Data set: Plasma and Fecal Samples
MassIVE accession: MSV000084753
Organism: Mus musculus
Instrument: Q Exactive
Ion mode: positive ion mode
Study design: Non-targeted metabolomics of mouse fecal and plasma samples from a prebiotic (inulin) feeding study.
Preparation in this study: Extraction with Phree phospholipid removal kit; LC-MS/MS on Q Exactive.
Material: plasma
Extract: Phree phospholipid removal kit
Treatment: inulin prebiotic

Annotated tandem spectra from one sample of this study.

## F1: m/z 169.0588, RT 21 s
add_peak(81.0707, 101)
add_peak(84.9604, 52)
add_peak(85.0597, 160)
add_peak(95.0862, 100)
add_peak(98.0608, 60) <C5H8NO+ loss of H2NNaO2>
add_peak(109.0286, 44)
add_peak(109.0656, 48)
add_peak(110.0603, 41)
add_peak(113.9644, 84)
add_peak(123.0808, 104)
add_peak(124.0368, 43) <C4H7NNaO2+ loss of CH3NO>
add_peak(128.0195, 160)
add_peak(141.0413, 72)
add_peak(141.0551, 47)
add_peak(146.0299, 53)
add_peak(151.0482, 999) <C5H8N2NaO2+ loss of H2O>
add_peak(151.0749, 58)
add_peak(151.0868, 61)
add_peak(152.0320, 400) <C5H7NNaO3+ loss of NH3>
add_peak(169.0590, 138) <C5H10N2NaO3+ (precursor)>
Result: C5H10N2NaO3+; most likely C5H10N2O3 as [M+Na]+. No structure assigned.
Possible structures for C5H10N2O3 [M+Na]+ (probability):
  Glutamine, NC(=O)CCC(N)C(=O)O 0.24
  Isoglutamine, NC(=O)C(N)CCC(=O)O 0.04
  not listed 0.72

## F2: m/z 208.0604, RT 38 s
add_peak(84.9604, 479)
add_peak(102.9708, 67)
add_peak(125.9866, 116)
add_peak(143.9971, 157)
add_peak(162.0552, 999) <C9H8NO2+ loss of CH2O2>
add_peak(190.0503, 64) <C10H8NO3+ loss of H2O>
add_peak(208.0589, 46) <C10H10NO4+ (precursor)>
Result: C10H10NO4+; most likely C10H9NO4 as [M+H]+. No structure assigned. Likely class: Indoles and derivatives.
Possible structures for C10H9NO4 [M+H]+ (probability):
  2-(6-hydroxy-2-oxo-1,3-dihydroindol-3-yl)acetic acid, O=C(O)CC1C(=O)Nc2cc(O)ccc21 0.09
  2-(7-hydroxy-2-oxo-1,3-dihydroindol-3-yl)acetic acid, O=C(O)CC1C(=O)Nc2c(O)cccc21 0.06
  2-(5-hydroxy-2-oxo-1,3-dihydroindol-3-yl)acetic acid, O=C(O)CC1C(=O)Nc2ccc(O)cc21 (in silico) 0.04
  2-(5,6-dihydroxy-1H-indol-3-yl)acetic acid, O=C(O)Cc1c[nH]c2cc(O)c(O)cc12 0.03
  not listed 0.78

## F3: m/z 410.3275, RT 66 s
add_peak(81.0706, 40) <C6H9+>
add_peak(95.0862, 47) <C7H11+>
add_peak(135.1168, 68) <C10H15+>
add_peak(147.1171, 42) <C11H15+>
add_peak(149.1325, 64) <C11H17+>
add_peak(161.1329, 56) <C12H17+>
add_peak(195.1382, 57) <C12H19O2+>
add_peak(215.1795, 108) <C16H23+>
add_peak(221.1539, 53) <C14H21O2+>
add_peak(229.1954, 44)
add_peak(243.2113, 40)
add_peak(247.1694, 56)
add_peak(261.1852, 40)
add_peak(321.2578, 55) <C24H33+ loss of H11NO4>
add_peak(339.2685, 126) <C24H35O+ loss of H9NO3>
add_peak(357.2792, 999) <C24H37O2+ loss of 2 H2O + NH3>
Result: [M+NH4]+ of C24H40O4: ChenoDeoxyCholic acid, CC(CCC(=O)O)C1CCC2C3C(O)CC4CC(O)CCC4(C)C3CCC12C, or an isomer much like it. Likely class: Steroids and steroid derivatives.
Possible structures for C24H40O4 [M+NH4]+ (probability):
  Deoxycholic acid, CC(CCC(=O)O)C1CCC2C3CCC4CC(O)CCC4(C)C3CC(O)C12C 0.30
  ChenoDeoxyCholic acid, CC(CCC(=O)O)C1CCC2C3C(O)CC4CC(O)CCC4(C)C3CCC12C 0.11
  Hyodeoxycholic acid, CC(CCC(=O)O)C1CCC2C3CC(O)C4CC(O)CCC4(C)C3CCC12C 0.09
  11beta,12beta-Dihydroxy-5beta-cholan-24-oic Acid, CC(CCC(=O)O)C1CCC2C3CCC4CCCCC4(C)C3C(O)C(O)C12C 0.05
  CC(CCC(=O)O)C1CCC2C3CCC4CC(O)CCC4(C)C3C(O)CC12C 0.05
  not listed 0.40

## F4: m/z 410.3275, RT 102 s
add_peak(81.0704, 53) <C6H9+>
add_peak(95.0861, 41) <C7H11+>
add_peak(107.0862, 46) <C8H11+>
add_peak(135.1173, 74) <C10H15+>
add_peak(147.1168, 48) <C11H15+>
add_peak(161.1329, 67) <C12H17+>
add_peak(175.1482, 78) <C13H19+>
add_peak(215.1799, 108) <C16H23+>
add_peak(221.1540, 58) <C14H21O2+>
add_peak(247.1692, 75)
add_peak(275.2004, 44)
add_peak(321.2580, 74) <C24H33+ loss of H11NO4>
add_peak(339.2678, 135)
add_peak(357.2789, 999) <C24H37O2+ loss of 2 H2O + NH3>
Result: [M+NH4]+ of C24H40O4: ChenoDeoxyCholic acid, CC(CCC(=O)O)C1CCC2C3C(O)CC4CC(O)CCC4(C)C3CCC12C, or an isomer much like it. Likely class: Steroids and steroid derivatives.
Possible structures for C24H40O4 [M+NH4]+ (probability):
  Deoxycholic acid, CC(CCC(=O)O)C1CCC2C3CCC4CC(O)CCC4(C)C3CC(O)C12C 0.30
  ChenoDeoxyCholic acid, CC(CCC(=O)O)C1CCC2C3C(O)CC4CC(O)CCC4(C)C3CCC12C 0.11
  Hyodeoxycholic acid, CC(CCC(=O)O)C1CCC2C3CC(O)C4CC(O)CCC4(C)C3CCC12C 0.09
  11beta,12beta-Dihydroxy-5beta-cholan-24-oic Acid, CC(CCC(=O)O)C1CCC2C3CCC4CCCCC4(C)C3C(O)C(O)C12C 0.05
  CC(CCC(=O)O)C1CCC2C3CCC4CC(O)CCC4(C)C3C(O)CC12C 0.05
  not listed 0.40

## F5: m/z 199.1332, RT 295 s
add_peak(79.0550, 98) <C6H7+>
add_peak(81.0707, 48) <C6H9+>
add_peak(91.0548, 44) <C7H7+>
add_peak(93.0706, 178) <C7H9+>
add_peak(95.0862, 70) <C7H11+>
add_peak(97.0655, 245) <C6H9O+>
add_peak(105.0705, 136) <C8H9+ loss of C3H10O3>
add_peak(107.0862, 54) <C8H11+ loss of C3H8O3>
add_peak(119.0860, 544) <C9H11+ loss of C2H8O3>
add_peak(121.1017, 999) <C9H13+ loss of C2H6O3>
add_peak(123.0809, 317) <C8H11O+ loss of C3H8O2>
add_peak(135.1172, 189) <C10H15+ loss of CH2O2 + H2O>
add_peak(139.1120, 280) <C9H15O+ loss of C2H4O2>
add_peak(145.1016, 374) <C11H13+ loss of 3 H2O>
add_peak(153.1026, 45)
add_peak(163.1120, 450) <C11H15O+ loss of 2 H2O>
add_peak(181.1226, 356) <C11H17O2+ loss of H2O>
Result: C11H19O3+; most likely C11H18O3 as [M+H]+. No structure assigned.

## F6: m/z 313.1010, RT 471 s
add_peak(81.0705, 18) <C6H9+>
add_peak(84.9604, 15)
add_peak(95.0861, 17) <C7H11+>
add_peak(121.1015, 15) <C9H13+>
add_peak(124.0214, 15) <C6H6NS+>
add_peak(182.0609, 23) <C12H8NO+>
add_peak(183.0684, 56) <C12H9NO+•>
add_peak(192.9107, 21)
add_peak(213.0244, 270) <C12H7NOS+•>
add_peak(214.0324, 148) <C12H8NOS+ loss of C5H9NO>
add_peak(215.0397, 21)
add_peak(220.9062, 15)
add_peak(231.0356, 85) <C12H9NO2S+•>
add_peak(235.0864, 84) <C15H11N2O+ loss of C2H6OS>
add_peak(248.9004, 42)
add_peak(253.0862, 14)
add_peak(265.1336, 106) <C17H17N2O+ loss of OS>
add_peak(266.9121, 36)
add_peak(277.2166, 25)
add_peak(295.2261, 17)
add_peak(296.0987, 21)
add_peak(313.1008, 999) <C17H17N2O2S+ (precursor)>
Result: Formula only (level 4): C17H16N2O2S, [M+H]+.

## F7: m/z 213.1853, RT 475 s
add_peak(79.0549, 61) <C6H7+>
add_peak(81.0706, 396) <C6H9+>
add_peak(83.0862, 122) <C6H11+>
add_peak(84.9603, 58)
add_peak(85.0654, 36) <C5H9O+>
add_peak(88.0763, 33)
add_peak(93.0705, 155) <C7H9+>
add_peak(94.0656, 30)
add_peak(95.0861, 650) <C7H11+>
add_peak(97.1018, 71) <C7H13+>
add_peak(99.0809, 50) <C6H11O+>
add_peak(107.0861, 166) <C8H11+>
add_peak(109.1017, 126) <C8H13+>
add_peak(113.0965, 52) <C7H13O+>
add_peak(121.1015, 208)
add_peak(135.1171, 211) <C10H15+ loss of C3H10O2>
add_peak(137.1326, 71) <C10H17+ loss of C3H8O2>
add_peak(143.9968, 30)
add_peak(145.0426, 34)
add_peak(149.1327, 27) <C11H17+ loss of C2H8O2>
add_peak(177.1640, 141) <C13H21+ loss of 2 H2O>
add_peak(213.1852, 999) <C13H25O2+ (precursor)>
Result: C13H25O2+; most likely C13H24O2 as [M+H]+. No structure assigned.

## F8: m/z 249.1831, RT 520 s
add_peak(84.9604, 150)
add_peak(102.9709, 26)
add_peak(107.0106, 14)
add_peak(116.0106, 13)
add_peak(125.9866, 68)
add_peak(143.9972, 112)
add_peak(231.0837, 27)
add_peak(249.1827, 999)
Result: Not annotated.

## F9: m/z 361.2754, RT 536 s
add_peak(79.0550, 564) <C6H7+>
add_peak(81.0707, 745) <C6H9+>
add_peak(91.0549, 999) <C7H7+>
add_peak(93.0708, 834) <C7H9+>
add_peak(95.0861, 562) <C7H11+>
add_peak(105.0706, 706) <C8H9+>
add_peak(107.0860, 272) <C8H11+>
add_peak(109.1020, 145) <C8H13+>
add_peak(117.0701, 256) <C9H9+>
add_peak(119.0860, 791) <C9H11+>
add_peak(121.1017, 298) <C9H13+>
add_peak(124.1544, 182)
add_peak(129.0551, 349) <C6H9O3+>
add_peak(131.0861, 367) <C10H11+>
add_peak(133.1020, 467) <C10H13+>
add_peak(135.1178, 194) <C10H15+>
add_peak(147.1170, 202) <C11H15+>
add_peak(171.1170, 199) <C13H15+>
add_peak(203.1814, 296)
add_peak(269.2284, 301)
add_peak(270.9749, 169)
add_peak(361.2743, 994) <C23H37O3+ (precursor)>
Result: Ion formula C23H37O3+; adduct and structure open.

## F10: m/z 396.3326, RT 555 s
add_peak(85.1020, 211) <C6H13+>
add_peak(89.0604, 999) <C4H9O2+>
add_peak(133.0862, 553) <C6H13O3+>
add_peak(177.1129, 112) <C8H17O4+>
add_peak(229.2168, 62)
add_peak(239.1503, 207) <C10H23O6+>
add_peak(309.1728, 69)
add_peak(311.7827, 43)
add_peak(327.1841, 184)
add_peak(355.1518, 88)
add_peak(379.3057, 285) <C20H43O6+ loss of NH3>
Result: C20H46NO6+; most likely C20H42O6 as [M+NH4]+. No structure assigned. Likely class: Organooxygen compounds.
Possible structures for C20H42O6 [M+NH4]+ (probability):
  2-[2-[2-[2-(2-decoxyethoxy)ethoxy]ethoxy]ethoxy]ethanol, CCCCCCCCCCOCCOCCOCCOCCOCCO 0.52
  CCCCC(C)CCCCOCCOCCOCCOCCOCCO 0.06
  CCCCCCC(C)CCOCCOCCOCCOCCOCCO 0.05
  CC(C)CCCCCCCOCCOCCOCCOCCOCCO 0.04
  CCCCCC(C)CCCOCCOCCOCCOCCOCCO 0.04
  not listed 0.29
